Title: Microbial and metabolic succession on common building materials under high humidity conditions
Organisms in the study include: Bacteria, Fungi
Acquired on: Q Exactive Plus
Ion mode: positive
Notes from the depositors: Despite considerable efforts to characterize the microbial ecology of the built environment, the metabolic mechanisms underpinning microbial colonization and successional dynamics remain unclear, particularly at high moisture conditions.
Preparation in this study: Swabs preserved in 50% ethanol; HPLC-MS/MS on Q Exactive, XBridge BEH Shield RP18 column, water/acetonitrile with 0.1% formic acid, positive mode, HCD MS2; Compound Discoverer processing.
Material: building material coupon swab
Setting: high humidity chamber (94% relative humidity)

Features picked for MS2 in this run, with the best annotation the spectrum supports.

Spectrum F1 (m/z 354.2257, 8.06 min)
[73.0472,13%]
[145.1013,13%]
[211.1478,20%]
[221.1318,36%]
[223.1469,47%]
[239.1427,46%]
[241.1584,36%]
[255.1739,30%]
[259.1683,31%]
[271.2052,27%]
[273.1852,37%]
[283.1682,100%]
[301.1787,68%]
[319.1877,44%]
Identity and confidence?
Likely formula C19H28O5 ([M+NH4]+, ion C19H32NO5+). Estimated probability 0.99.

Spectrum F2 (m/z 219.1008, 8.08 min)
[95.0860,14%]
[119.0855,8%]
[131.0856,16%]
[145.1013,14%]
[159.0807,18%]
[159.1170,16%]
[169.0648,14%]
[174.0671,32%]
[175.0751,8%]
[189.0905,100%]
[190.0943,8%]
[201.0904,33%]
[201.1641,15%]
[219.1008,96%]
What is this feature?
Likely formula C13H14O3 ([M+H]+, ion C13H15O3+). Estimated probability 0.84.

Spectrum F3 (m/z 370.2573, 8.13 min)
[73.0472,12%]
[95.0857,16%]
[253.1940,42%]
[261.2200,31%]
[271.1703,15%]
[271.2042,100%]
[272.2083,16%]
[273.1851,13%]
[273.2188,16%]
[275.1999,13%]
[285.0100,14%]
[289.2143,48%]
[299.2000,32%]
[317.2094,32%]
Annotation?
Likely formula C20H32O5 ([M+NH4]+, ion C20H36NO5+). Estimated probability 1.00.
